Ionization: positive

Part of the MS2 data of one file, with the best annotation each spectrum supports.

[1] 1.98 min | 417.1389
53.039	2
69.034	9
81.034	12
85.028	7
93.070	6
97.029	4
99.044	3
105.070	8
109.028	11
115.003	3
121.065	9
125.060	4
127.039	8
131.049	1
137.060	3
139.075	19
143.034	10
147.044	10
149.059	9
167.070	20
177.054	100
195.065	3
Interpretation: C18H25O11+; most likely C18H24O11 as [M+H]+. No structure assigned. Confidence 0.98.
Annotated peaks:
69.034: C4H5O+
81.034: C5H5O+
85.028: C4H5O2+
93.070: C7H9+
97.029: C5H5O2+
105.070: C8H9+
109.028: C6H5O2+
121.065: C8H9O+
125.060: C7H9O2+
127.039: C6H7O3+
139.075: C8H11O2+
143.034: C6H7O4+
147.044: C9H7O2+
149.059: C9H9O2+
167.070: C9H11O3+
177.054: C10H9O3+
Chance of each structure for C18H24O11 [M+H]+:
C=CC1C(OC2OC(COC(C)=O)C(O)C(O)C2O)OC=C2C(=O)OCCC21O (48%)
not listed (52%)

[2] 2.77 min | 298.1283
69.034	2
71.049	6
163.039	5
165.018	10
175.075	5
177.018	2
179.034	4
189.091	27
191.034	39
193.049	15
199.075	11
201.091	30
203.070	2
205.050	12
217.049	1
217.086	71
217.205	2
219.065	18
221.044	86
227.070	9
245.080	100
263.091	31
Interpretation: C14H20NO6+; most likely C14H16O6 as [M+NH4]+. No structure assigned. Likely class: Isocoumarins and derivatives. Confidence 1.00.
Annotated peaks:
71.049: C4H7O+
163.039: C9H7O3+ (C5H13NO3 lost)
165.018: C8H5O4+ (C6H15NO2 lost)
175.075: C11H11O2+ (C3H9NO4 lost)
189.091: C12H13O2+ (C2H7NO4 lost)
193.049: C10H9O4+ (C4H11NO2 lost)
199.075: C13H11O2+ (CH9NO4 lost)
201.091: C13H13O2+ (CH7NO4 lost)
205.050: C11H9O4+ (C3H11NO2 lost)
217.086: C13H13O3+ (CH7NO3 lost)
219.065: C12H11O4+ (C2H9NO2 lost)
221.044: C11H9O5+ (C3H11NO lost)
227.070: C14H11O3+ (H9NO3 lost)
245.080: C14H13O4+ (2 H2O + NH3 lost)
263.091: C14H15O5+ (H2O + NH3 lost)
Chance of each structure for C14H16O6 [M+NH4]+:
CC(O)CC(O)Cc1cc2cc(O)cc(O)c2c(=O)o1 (49%)
not listed (51%)

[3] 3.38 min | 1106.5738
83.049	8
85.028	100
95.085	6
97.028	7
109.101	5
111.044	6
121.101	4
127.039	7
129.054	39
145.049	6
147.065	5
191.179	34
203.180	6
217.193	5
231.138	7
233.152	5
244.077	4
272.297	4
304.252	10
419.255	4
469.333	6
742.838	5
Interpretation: C53H88NO23+; most likely C53H84O23 as [M+NH4]+. No structure assigned. Confidence 0.94.
Annotated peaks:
83.049: C5H7O+
85.028: C4H5O2+
95.085: C7H11+
97.028: C5H5O2+
109.101: C8H13+
111.044: C6H7O2+
121.101: C9H13+
127.039: C6H7O3+
129.054: C6H9O3+
145.049: C6H9O4+
147.065: C6H11O4+
191.179: C14H23+
203.180: C15H23+
231.138: C15H19O2+
Chance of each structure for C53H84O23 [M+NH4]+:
CC1OC(OC2C(OC3COC(OC4CCC5(C)C(CCC6(C)C5CC=C5C7CC8(C)CC(OC8=O)C7(CO)C(O)CC56C)C4(C)C)C(OC4OC(CO)C(O)C(O)C4O)C3O)OC(CO)C(O)C2O)C(O)C(O)C1O (7%)
CC1OC(OC2C(CO)OC(OCC3OC(OC(=O)C4CC(C)(C(=O)O)CC5C6=CCC7C8(C)CCC(OC9OCC(O)C(O)C9O)C(C)(C)C8CCC7(C)C6(C)CCC45)C(O)C(O)C3O)C(O)C2O)C(O)C(O)C1O (3%)
not listed (90%)

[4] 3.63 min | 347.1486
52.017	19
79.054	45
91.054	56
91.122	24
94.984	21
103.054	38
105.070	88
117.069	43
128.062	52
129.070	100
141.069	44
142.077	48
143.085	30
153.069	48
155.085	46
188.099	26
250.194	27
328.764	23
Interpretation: Ion formula C19H23O6+; adduct and structure open. Confidence 0.94.
Annotated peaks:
79.054: C6H7+
91.054: C7H7+
103.054: C8H7+
105.070: C8H9+
117.069: C9H9+
128.062: C10H8+•
129.070: C10H9+
141.069: C11H9+
143.085: C11H11+
153.069: C12H9+ (C7H14O6 lost)
155.085: C12H11+ (C7H12O6 lost)

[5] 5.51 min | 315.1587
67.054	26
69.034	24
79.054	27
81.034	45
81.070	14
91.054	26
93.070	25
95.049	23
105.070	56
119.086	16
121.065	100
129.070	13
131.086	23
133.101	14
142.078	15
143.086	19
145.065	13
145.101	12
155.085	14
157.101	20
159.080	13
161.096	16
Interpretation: C19H23O4+; most likely C19H22O4 as [M+H]+. No structure assigned. Likely class: Prenol lipids. Confidence 0.96.
Annotated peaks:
67.054: C5H7+
69.034: C4H5O+
79.054: C6H7+
81.034: C5H5O+
81.070: C6H9+
91.054: C7H7+
93.070: C7H9+
95.049: C6H7O+
105.070: C8H9+
119.086: C9H11+ (C10H12O4 lost)
121.065: C8H9O+ (C11H14O3 lost)
129.070: C10H9+ (C9H14O4 lost)
131.086: C10H11+ (C9H12O4 lost)
133.101: C10H13+ (C9H10O4 lost)
142.078: C11H10+•
143.086: C11H11+ (C8H12O4 lost)
145.065: C10H9O+ (C9H14O3 lost)
145.101: C11H13+ (C8H10O4 lost)
155.085: C12H11+ (C7H12O4 lost)
157.101: C12H13+ (C7H10O4 lost)
159.080: C11H11O+ (C8H12O3 lost)
161.096: C11H13O+ (C8H10O3 lost)
Chance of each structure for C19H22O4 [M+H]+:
CC1=C2CCC(C)C3(COC(c4ccoc4)C3=O)C2CC(=O)C1 (24%)
CC12CCC3C(=O)OC(c4ccoc4)CC3(C)C1CC=CC2=O (22%)
Dehydrocrotonin, CC1=CC(=O)CC2C1CCC(C)C21CC(c2ccoc2)OC1=O (10%)
not listed (44%)

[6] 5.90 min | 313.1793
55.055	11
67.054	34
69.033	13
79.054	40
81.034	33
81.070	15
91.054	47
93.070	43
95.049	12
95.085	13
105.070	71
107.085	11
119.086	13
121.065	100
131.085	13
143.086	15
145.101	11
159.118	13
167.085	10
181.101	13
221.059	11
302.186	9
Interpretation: Ion formula C20H25O3+; adduct and structure open. Confidence 1.00.
Annotated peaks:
55.055: C4H7+
67.054: C5H7+
69.033: C4H5O+
79.054: C6H7+
81.034: C5H5O+
81.070: C6H9+
91.054: C7H7+
93.070: C7H9+
95.049: C6H7O+
95.085: C7H11+
105.070: C8H9+
107.085: C8H11+
119.086: C9H11+ (C11H14O3 lost)
121.065: C8H9O+ (C12H16O2 lost)
131.085: C10H11+ (C10H14O3 lost)
143.086: C11H11+ (C9H14O3 lost)
145.101: C11H13+ (C9H12O3 lost)
159.118: C12H15+ (C8H10O3 lost)
167.085: C13H11+ (C7H14O3 lost)
181.101: C14H13+ (C6H12O3 lost)
Chance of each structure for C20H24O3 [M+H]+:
trenbolone acetate, CC(=O)OC1CCC2C3CCC4=CC(=O)CCC4=C3C=CC12C (30%)
CC1CCC2=C(C=CC=CC1(C)CCc1ccoc1)C(=O)OC2 (11%)
CC1CCC2=C(C=CC=CC1(C)CCc1ccoc1)C(=O)CO2 (5%)
not listed (54%)
